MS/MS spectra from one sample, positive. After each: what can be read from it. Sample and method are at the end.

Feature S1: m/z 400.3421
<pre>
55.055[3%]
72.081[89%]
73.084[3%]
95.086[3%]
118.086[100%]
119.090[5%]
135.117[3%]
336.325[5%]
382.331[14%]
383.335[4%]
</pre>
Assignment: Composition C23H46NO4+; not identified further. Class: Carboxylic acids and derivatives. Estimated probability 1.00. tR 347 s.
Peak assignments: 72.081 = C4H10N+; 118.086 = C5H12NO2+; 336.325 = C22H42NO+ (CH2O2 + H2O lost); 382.331 = C23H44NO3+ (H2O lost)

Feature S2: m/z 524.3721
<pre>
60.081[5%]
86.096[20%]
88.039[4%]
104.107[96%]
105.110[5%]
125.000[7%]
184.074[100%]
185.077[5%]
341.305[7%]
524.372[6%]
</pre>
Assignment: Lipid: LPC 18:0 (C26H54NO7P, [M+H]+). The spectrum gives chain length, not branching or attachment site. tR 352 s.
Peak assignments: 60.081 = C3H10N+; 86.096 = C5H12N+; 104.107 = C5H14NO+; 125.000 = C2H6O4P+; 184.074 = C5H15NO4P+; 341.305 = C21H41O3+; 524.372 = C26H55NO7P+ precursor

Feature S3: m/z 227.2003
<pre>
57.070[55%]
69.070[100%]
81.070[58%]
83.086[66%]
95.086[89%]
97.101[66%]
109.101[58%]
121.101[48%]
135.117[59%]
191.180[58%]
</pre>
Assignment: C14H27O2+; most likely C14H26O2 as [M+H]+. No structure assigned. Estimated probability 0.97. tR 355 s.
Peak assignments: 57.070 = C4H9+; 69.070 = C5H9+; 81.070 = C6H9+; 83.086 = C6H11+; 95.086 = C7H11+; 97.101 = C7H13+; 109.101 = C8H13+; 121.101 = C9H13+; 191.180 = C14H23+ (2 H2O lost)

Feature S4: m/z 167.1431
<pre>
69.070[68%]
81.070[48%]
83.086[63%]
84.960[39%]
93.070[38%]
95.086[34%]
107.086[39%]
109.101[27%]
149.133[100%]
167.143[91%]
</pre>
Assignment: Composition C11H19O+; not identified further. Estimated probability 1.00. tR 356 s.
Peak assignments: 69.070 = C5H9+ (C6H10O lost); 81.070 = C6H9+ (C5H10O lost); 83.086 = C6H11+ (C5H8O lost); 93.070 = C7H9+ (C4H10O lost); 95.086 = C7H11+ (C4H8O lost); 107.086 = C8H11+ (C3H8O lost); 109.101 = C8H13+ (C3H6O lost); 149.133 = C11H17+ (H2O lost); 167.143 = C11H19O+ precursor

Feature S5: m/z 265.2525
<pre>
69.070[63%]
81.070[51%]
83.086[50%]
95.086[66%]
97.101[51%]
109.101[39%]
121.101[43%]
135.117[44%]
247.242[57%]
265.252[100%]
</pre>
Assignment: Composition C18H33O+; not identified further. Class: Fatty Acyls. Estimated probability 1.00. tR 356 s.
Peak assignments: 69.070 = C5H9+; 81.070 = C6H9+; 83.086 = C6H11+; 95.086 = C7H11+; 97.101 = C7H13+; 109.101 = C8H13+; 121.101 = C9H13+; 135.117 = C10H15+; 247.242 = C18H31+ (H2O lost); 265.252 = C18H33O+ precursor

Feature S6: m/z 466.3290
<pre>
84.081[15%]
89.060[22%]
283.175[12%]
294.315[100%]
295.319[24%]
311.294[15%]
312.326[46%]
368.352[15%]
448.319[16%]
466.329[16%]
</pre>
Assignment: C23H49NO6P+; most likely C23H48NO6P as [M+H]+. No structure assigned. Class: Glycerophospholipids. Estimated probability 0.96. tR 357 s.
Peak assignments: 84.081 = C5H10N+; 294.315 = C20H40N+; 311.294 = C20H39O2+; 312.326 = C20H42NO+; 368.352 = C23H46NO2+ (H3PO4 lost); 448.319 = C23H47NO5P+ (H2O lost); 466.329 = C23H49NO6P+ precursor

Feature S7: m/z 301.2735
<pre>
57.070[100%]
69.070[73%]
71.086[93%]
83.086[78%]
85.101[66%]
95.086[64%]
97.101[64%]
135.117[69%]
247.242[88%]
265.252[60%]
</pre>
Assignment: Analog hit: 16-hydroxypalmitic acid | O=C(O)CCCCCCCCCCCCCCCO | [M+H]+ | delta +28.0313 | +C2H4. Likely C18H36O3, observed as [M+H]+. Suggests C2H4 more (chain two carbons longer, or two methyls). tR 357 s.
Peak assignments: 57.070 = C4H9+; 69.070 = C5H9+; 71.086 = C5H11+; 83.086 = C6H11+; 85.101 = C6H13+; 95.086 = C7H11+; 97.101 = C7H13+; 135.117 = C10H15+; 247.242 = C18H31+ (3 H2O lost); 265.252 = C18H33O+ (2 H2O lost)

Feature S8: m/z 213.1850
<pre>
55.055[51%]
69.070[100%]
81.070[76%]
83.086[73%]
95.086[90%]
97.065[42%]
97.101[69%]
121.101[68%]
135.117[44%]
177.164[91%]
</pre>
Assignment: Composition C13H25O2+; not identified further. Estimated probability 1.00. tR 357 s.
Peak assignments: 55.055 = C4H7+; 69.070 = C5H9+; 81.070 = C6H9+; 83.086 = C6H11+; 95.086 = C7H11+; 97.065 = C6H9O+; 97.101 = C7H13+; 135.117 = C10H15+ (C3H10O2 lost); 177.164 = C13H21+ (2 H2O lost)
Ranked candidates: 13-Hydroxytridecanoic acid, O=C(O)CCCCCCCCCCCCO as [M+H-H2O]+: 0.04; delta-Tridecalactone, CCCCCCCCC1CCCC(=O)O1 as [M+H]+: 0.04; 8-hydroxytridecanoic acid, CCCCCC(O)CCCCCCC(=O)O as [M+H-H2O]+: 0.03; something else: 0.89

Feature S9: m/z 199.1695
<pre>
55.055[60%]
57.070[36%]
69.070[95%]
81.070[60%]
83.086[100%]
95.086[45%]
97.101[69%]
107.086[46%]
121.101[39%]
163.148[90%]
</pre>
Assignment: Composition C12H23O2+; not identified further. Estimated probability 1.00. tR 358 s.
Peak assignments: 55.055 = C4H7+; 57.070 = C4H9+; 69.070 = C5H9+; 81.070 = C6H9+; 83.086 = C6H11+; 95.086 = C7H11+; 97.101 = C7H13+; 107.086 = C8H11+ (C4H12O2 lost); 121.101 = C9H13+ (C3H10O2 lost); 163.148 = C12H19+ (2 H2O lost)
Ranked candidates: 5-Dodecanolide, CCCCCCCC1CCCC(=O)O1 as [M+H]+: 0.30; 3-hydroxylauric acid, CCCCCCCCCC(O)CC(=O)O as [M+H-H2O]+: 0.03; something else: 0.67

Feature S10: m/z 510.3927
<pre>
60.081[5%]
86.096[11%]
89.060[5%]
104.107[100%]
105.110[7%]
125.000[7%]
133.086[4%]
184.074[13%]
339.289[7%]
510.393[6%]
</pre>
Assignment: [M+H]+ of LPC O-18:0, C26H56NO6P; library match, given at the level the spectrum supports. (ether lysophosphatidylcholine). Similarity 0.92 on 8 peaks. tR 358 s.
Peak assignments: 60.081 = C3H10N+; 86.096 = C5H12N+; 104.107 = C5H14NO+; 125.000 = C2H6O4P+; 184.074 = C5H15NO4P+; 510.393 = C26H57NO6P+ precursor

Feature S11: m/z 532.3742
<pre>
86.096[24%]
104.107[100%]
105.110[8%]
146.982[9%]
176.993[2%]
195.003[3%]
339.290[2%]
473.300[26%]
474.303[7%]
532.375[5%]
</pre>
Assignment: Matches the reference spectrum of LPC O-18:0: C26H56NO6P, ion [M+Na]+. The spectrum gives chain length, not branching or attachment site. (ether lysophosphatidylcholine). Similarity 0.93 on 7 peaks. tR 358 s.
Peak assignments: 86.096 = C5H12N+; 104.107 = C5H14NO+; 146.982 = C2H5NaO4P+; 473.300 = C23H47NaO6P+ (C3H9N lost); 532.375 = C26H56NNaO6P+ precursor

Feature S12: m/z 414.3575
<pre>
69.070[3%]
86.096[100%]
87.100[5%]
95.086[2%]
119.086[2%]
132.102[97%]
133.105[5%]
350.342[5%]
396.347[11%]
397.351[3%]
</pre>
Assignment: Composition C24H48NO4+; not identified further. Class: Carboxylic acids and derivatives. Estimated probability 1.00. tR 359 s.
Peak assignments: 86.096 = C5H12N+; 132.102 = C6H14NO2+; 350.342 = C23H44NO+ (CH2O2 + H2O lost); 396.347 = C24H46NO3+ (H2O lost)

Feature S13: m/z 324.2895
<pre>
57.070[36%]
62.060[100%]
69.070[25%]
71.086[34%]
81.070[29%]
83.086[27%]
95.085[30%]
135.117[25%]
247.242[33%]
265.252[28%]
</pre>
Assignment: Fragments are those of a N-acylethanolamine. Mass fits NAE 18:2, C20H37NO2, as [M+H]+. The chain is known only by its carbons and double bonds. tR 360 s.
Peak assignments: 57.070 = C4H9+; 62.060 = C2H8NO+; 69.070 = C5H9+; 71.086 = C5H11+; 81.070 = C6H9+; 83.086 = C6H11+; 95.085 = C7H11+; 135.117 = C10H15+; 247.242 = C18H31+ (C2H7NO2 lost); 265.252 = C18H33O+ (C2H5NO lost)

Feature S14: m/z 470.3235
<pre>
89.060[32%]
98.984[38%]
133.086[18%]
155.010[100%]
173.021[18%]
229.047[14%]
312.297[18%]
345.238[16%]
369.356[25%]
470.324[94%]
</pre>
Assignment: C27H45NNaO4+; most likely C27H45NO4 as [M+Na]+. No structure assigned. Class: Carboxylic acids and derivatives. Another ion of the same compound would help confirm this. Estimated probability 0.93. tR 361 s.
Peak assignments: 173.021 = C8H6NaO3+; 229.047 = C11H10NaO4+; 470.324 = C27H45NNaO4+ precursor

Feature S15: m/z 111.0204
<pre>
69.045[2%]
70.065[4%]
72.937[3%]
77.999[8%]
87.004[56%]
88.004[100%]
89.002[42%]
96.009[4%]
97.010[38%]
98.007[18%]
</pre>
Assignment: Unknown. tR 364 s.

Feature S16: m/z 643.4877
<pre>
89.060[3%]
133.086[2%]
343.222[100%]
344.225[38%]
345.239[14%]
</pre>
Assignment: No annotation. tR 364 s.

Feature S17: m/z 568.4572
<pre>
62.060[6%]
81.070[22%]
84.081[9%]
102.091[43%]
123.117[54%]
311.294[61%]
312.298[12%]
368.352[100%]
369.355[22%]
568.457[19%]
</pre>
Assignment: C33H62NO6+; most likely C33H61NO6 as [M+H]+. No structure assigned. Class: Fatty Acyls. Estimated probability 0.96. tR 365 s.
Peak assignments: 62.060 = C2H8NO+; 81.070 = C6H9+; 84.081 = C5H10N+; 102.091 = C5H12NO+; 123.117 = C9H15+; 311.294 = C20H39O2+; 368.352 = C23H46NO2+; 568.457 = C33H62NO6+ precursor
Ranked candidates for C33H61NO6 [M+H]+: CCCCCCCCCCCCCCCCCC(=O)OCCN1C(C)(C)CC(OC(=O)CCC(=O)O)CC1(C)C (in silico): 0.22; something else: 0.78

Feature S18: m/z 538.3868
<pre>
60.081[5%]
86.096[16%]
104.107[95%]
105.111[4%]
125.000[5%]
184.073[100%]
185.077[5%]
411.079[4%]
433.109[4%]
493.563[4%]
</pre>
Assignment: lysophosphatidylcholine; LPC 19:0; C27H56NO7P; [M+H]+. Branching and the place of the chain on the backbone are not determined. tR 366 s.
Peak assignments: 60.081 = C3H10N+; 86.096 = C5H12N+; 104.107 = C5H14NO+; 125.000 = C2H6O4P+; 184.073 = C5H15NO4P+

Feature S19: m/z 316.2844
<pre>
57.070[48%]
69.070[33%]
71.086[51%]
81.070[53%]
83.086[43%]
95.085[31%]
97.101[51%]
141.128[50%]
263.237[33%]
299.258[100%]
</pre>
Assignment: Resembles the [M+NH4]+ spectrum of Neodihydroprotolichesterinic acid (CC1C(=O)OC(CCCCCCCCCC(C)(C)C)C1C(=O)O, m/z 344.2795); the precursor differs by -CO. Formula C18H34O3, [M+NH4]+. The scaffold is a hypothesis. tR 366 s.
Peak assignments: 57.070 = C4H9+; 69.070 = C5H9+; 71.086 = C5H11+; 81.070 = C6H9+; 83.086 = C6H11+; 95.085 = C7H11+; 97.101 = C7H13+; 263.237 = C18H31O+ (2 H2O + NH3 lost); 299.258 = C18H35O3+ (NH3 lost)

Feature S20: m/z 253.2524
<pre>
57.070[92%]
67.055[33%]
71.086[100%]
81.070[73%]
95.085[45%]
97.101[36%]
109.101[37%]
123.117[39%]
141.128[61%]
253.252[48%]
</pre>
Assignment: Composition C17H33O+; not identified further. Class: Fatty Acyls. Estimated probability 1.00. tR 368 s.
Peak assignments: 57.070 = C4H9+; 67.055 = C5H7+; 71.086 = C5H11+; 81.070 = C6H9+; 95.085 = C7H11+; 97.101 = C7H13+; 109.101 = C8H13+; 123.117 = C9H15+; 141.128 = C9H17O+; 253.252 = C17H33O+ precursor

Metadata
Organism: Homo sapiens
Instrument: Q Exactive
Sample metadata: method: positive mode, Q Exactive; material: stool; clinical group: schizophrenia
Dataset: Schizophrenia and aging study
